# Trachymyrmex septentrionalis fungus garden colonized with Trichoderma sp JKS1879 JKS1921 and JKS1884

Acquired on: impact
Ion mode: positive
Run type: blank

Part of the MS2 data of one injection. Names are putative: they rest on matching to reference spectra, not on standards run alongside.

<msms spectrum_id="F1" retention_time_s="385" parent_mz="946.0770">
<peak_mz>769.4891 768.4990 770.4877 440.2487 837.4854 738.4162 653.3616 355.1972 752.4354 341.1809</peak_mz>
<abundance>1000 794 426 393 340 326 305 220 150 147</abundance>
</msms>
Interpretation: Unassigned.

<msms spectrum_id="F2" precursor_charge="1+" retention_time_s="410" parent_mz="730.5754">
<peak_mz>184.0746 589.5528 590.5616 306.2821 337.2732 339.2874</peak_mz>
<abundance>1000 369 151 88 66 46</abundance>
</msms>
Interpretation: Ion formula C41H81NO7P+; adduct and structure open. Likely class: Glycerophospholipids. Estimated probability 0.99.
Annotated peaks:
337.2732 C21H37O3+
306.2821 C20H36NO+
184.0746 C5H15NO4P+

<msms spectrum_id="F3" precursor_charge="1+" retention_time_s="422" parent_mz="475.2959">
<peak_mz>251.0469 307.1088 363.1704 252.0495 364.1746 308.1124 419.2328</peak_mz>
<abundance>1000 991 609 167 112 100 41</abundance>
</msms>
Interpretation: C28H44O4P+; most likely C28H43O4P as [M+H]+. No structure assigned. Likely class: Organic phosphoric acids and derivatives. Estimated probability 0.90.
Annotated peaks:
307.1088 C16H20O4P+
251.0469 C12H12O4P+
Chance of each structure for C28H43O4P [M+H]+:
bis(2,4-ditert-butylphenyl) hydrogen phosphate, CC(C)(C)c1ccc(OP(=O)(O)Oc2ccc(C(C)(C)C)cc2C(C)(C)C)c(C(C)(C)C)c1: 0.30
bis(2,6-ditert-butylphenyl) hydrogen phosphate, CC(C)(C)c1cccc(C(C)(C)C)c1OP(=O)(O)Oc1c(C(C)(C)C)cccc1C(C)(C)C: 0.07
CC(C)(C)CC(C)(C)c1ccc(OP(=O)(O)Oc2ccc(C(C)(C)CC(C)(C)C)cc2)cc1: 0.04
bis(3,5-ditert-butylphenyl) hydrogen phosphate, CC(C)(C)c1cc(OP(=O)(O)Oc2cc(C(C)(C)C)cc(C(C)(C)C)c2)cc(C(C)(C)C)c1: 0.03
something else: 0.56

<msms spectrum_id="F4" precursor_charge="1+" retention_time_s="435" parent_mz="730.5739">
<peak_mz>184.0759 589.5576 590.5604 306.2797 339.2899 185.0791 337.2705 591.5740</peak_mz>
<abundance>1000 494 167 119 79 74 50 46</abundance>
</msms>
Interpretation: Ion formula C41H81NO7P+; adduct and structure open. Likely class: Glycerophospholipids. Estimated probability 0.99.
Annotated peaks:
591.5740 C39H75O3+
589.5576 C39H73O3+
339.2899 C21H39O3+
306.2797 C20H36NO+
184.0759 C12H10NO+

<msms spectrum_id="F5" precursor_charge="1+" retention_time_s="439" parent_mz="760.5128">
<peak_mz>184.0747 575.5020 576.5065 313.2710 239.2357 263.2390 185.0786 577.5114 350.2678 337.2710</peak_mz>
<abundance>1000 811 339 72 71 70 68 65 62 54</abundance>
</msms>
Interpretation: Fragments are those of a phosphatidylserine. Mass fits PS 34:2, C40H74NO10P, as [M+H]+.
Annotated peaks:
263.2390 C18H31O+

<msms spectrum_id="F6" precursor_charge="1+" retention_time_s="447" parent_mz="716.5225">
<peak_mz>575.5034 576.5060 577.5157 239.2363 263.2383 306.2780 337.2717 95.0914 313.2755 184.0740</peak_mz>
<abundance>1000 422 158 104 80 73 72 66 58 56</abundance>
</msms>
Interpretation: Ion formula C39H75NO8P+; adduct and structure open. Likely class: Glycerophospholipids. Estimated probability 1.00.
Annotated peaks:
575.5034 C37H67O4+
313.2755 C19H37O3+
263.2383 C18H31O+
184.0740 C5H15NO4P+

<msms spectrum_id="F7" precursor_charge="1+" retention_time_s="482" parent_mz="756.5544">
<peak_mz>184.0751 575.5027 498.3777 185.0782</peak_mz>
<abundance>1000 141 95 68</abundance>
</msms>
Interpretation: Fragments are those of a phosphatidylcholine. Mass fits PC 34:3, C42H78NO8P, as [M+H]+. Sum composition; the individual chains are not resolved.
Annotated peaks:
184.0751 C5H15NO4P+

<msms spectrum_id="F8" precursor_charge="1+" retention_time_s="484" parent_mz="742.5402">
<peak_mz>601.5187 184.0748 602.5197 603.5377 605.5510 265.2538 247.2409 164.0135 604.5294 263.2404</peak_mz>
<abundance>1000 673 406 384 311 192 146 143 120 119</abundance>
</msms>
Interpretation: Ion formula C41H77NO8P+; adduct and structure open. Likely class: Glycerophospholipids. Estimated probability 0.99.
Annotated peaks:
605.5510 C39H73O4+
603.5377 C39H71O4+
601.5187 C39H69O4+
265.2538 C18H33O+
263.2404 C18H31O+
184.0748 C5H15NO4P+

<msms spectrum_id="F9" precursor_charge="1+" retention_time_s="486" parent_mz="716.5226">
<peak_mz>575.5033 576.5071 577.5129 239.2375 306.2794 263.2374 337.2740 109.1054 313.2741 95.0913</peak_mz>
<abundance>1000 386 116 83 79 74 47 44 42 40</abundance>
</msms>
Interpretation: PE 34:2, C39H74NO8P, [M+H]+; phosphatidylethanolamine by its class-specific fragments.
Annotated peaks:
575.5033 C37H67O4+
337.2740 C21H37O3+
313.2741 C19H37O3+
306.2794 C20H36NO+
263.2374 C18H31O+
239.2375 C16H31O+

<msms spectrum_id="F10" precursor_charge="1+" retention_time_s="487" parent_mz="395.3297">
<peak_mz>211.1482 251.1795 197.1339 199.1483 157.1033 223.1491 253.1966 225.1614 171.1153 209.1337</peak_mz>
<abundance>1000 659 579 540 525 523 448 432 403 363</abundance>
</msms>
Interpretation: Ion formula C28H43O+; adduct and structure open. Likely class: Steroids and steroid derivatives. Estimated probability 1.00.
Annotated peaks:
253.1966 C19H25+
251.1795 C19H23+
223.1491 C17H19+
211.1482 C16H19+
209.1337 C16H17+
199.1483 C15H19+
197.1339 C15H17+
157.1033 C12H13+
Chance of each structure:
Cerevisterol, CC(C)C(C)C=CC(C)C1CCC2C3=CC(O)C4(O)CC(O)CCC4(C)C3CCC21C as [M+H-2H2O]+: 0.22
ergosta-5,7,22,24(28)-tetraen-3beta-ol, C=C(C=CC(C)C1CCC2C3=CC=C4CC(O)CCC4(C)C3CCC21C)C(C)C as [M+H]+: 0.14
2beta,3beta,12alpha-trihydroxyergosta-7,22-diene, CC(C)C(C)C=CC(C)C1CCC2C3=CCC4CC(O)C(O)CC4(C)C3CC(O)C21C as [M+H-2H2O]+: 0.06
something else: 0.58

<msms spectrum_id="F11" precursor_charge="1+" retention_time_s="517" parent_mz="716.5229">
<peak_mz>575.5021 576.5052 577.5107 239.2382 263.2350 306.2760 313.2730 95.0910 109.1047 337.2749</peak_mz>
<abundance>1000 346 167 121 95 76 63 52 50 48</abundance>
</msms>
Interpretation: PE 34:2, C39H74NO8P, [M+H]+; phosphatidylethanolamine by its class-specific fragments. Sum composition; the individual chains are not resolved.
Annotated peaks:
337.2749 C21H37O3+
313.2730 C19H37O3+
239.2382 C16H31O+

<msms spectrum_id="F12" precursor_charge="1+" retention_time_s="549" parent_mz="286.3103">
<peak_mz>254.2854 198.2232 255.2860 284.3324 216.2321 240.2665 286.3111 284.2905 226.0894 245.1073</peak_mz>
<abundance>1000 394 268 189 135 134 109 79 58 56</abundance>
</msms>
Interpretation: C18H40NO+; most likely C18H39NO as [M+H]+. No structure assigned. Estimated probability 0.94.
Annotated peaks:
286.3111 precursor
254.2854 C17H36N+ (loss of CH4O)
216.2321 C13H30NO+ (loss of C5H10)
198.2232 C13H28N+ (loss of C5H12O)

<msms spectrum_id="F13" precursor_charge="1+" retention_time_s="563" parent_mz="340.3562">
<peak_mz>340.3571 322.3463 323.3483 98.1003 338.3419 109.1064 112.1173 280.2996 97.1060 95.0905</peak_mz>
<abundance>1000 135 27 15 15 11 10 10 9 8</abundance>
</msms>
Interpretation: C22H46NO+; most likely C22H45NO as [M+H]+. No structure assigned. Estimated probability 0.90.
Annotated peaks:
340.3571 precursor
322.3463 C22H44N+ (loss of H2O)
280.2996 C19H38N+ (loss of C3H8O)
Chance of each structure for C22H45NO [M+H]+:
2-[[(Z)-icos-11-enyl]amino]ethanol, CCCCCCCCC=CCCCCCCCCCCNCCO: 0.28
3-(nonadec-1-enylamino)propan-1-ol, CCCCCCCCCCCCCCCCCC=CNCCCO: 0.06
CCCCCCCCCCCCCCCCC1CCC(O)C(C)N1 (in silico): 0.03
something else: 0.63

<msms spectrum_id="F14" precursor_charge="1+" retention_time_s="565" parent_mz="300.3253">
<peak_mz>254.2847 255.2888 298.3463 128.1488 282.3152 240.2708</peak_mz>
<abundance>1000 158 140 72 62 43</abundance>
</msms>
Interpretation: Ion formula C19H42NO+; adduct and structure open. Estimated probability 1.00.
Annotated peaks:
282.3152 C19H40N+ (loss of H2O)
254.2847 C17H36N+ (loss of C2H6O)
240.2708 C16H34N+ (loss of C3H8O)

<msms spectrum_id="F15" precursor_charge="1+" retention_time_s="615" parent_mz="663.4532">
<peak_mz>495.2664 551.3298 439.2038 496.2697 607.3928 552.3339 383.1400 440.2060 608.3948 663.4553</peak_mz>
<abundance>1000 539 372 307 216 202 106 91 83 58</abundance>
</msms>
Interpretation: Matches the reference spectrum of Tris(2,4-di-tert-butylphenyl)phosphate. Formula C42H63O4P, ion [M+H]+, structure CC(C)(C)c1ccc(OP(=O)(Oc2ccc(C(C)(C)C)cc2C(C)(C)C)Oc2ccc(C(C)(C)C)cc2C(C)(C)C)c(C(C)(C)C)c1. Class: Organic acids and derivatives / Organic phosphoric acids and derivatives.
Annotated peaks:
663.4553 precursor
607.3928 C38H56O4P+ (loss of C4H8)
551.3298 C34H48O4P+
495.2664 C30H40O4P+
439.2038 C26H32O4P+
383.1400 C22H24O4P+

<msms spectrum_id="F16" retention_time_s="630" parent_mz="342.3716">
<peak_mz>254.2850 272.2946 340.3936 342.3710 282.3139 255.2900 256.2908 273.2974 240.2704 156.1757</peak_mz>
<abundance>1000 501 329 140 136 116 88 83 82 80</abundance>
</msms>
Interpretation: Not annotated.

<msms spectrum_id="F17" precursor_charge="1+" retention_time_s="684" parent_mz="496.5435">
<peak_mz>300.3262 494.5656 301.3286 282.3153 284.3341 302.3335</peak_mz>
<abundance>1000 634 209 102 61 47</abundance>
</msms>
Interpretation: Ion formula C33H70NO+; adduct and structure open. Estimated probability 1.00.
Annotated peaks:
300.3262 C19H42NO+
284.3341 C19H42N+
282.3153 C19H40N+

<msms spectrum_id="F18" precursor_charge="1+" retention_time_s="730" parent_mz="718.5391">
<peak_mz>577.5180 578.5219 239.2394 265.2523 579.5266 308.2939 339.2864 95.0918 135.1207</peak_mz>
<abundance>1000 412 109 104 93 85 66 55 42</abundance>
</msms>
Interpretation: [M+H]+ of PE 34:1, C39H76NO8P (rule-based lipid annotation).
Annotated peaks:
265.2523 C18H33O+
239.2394 C16H31O+
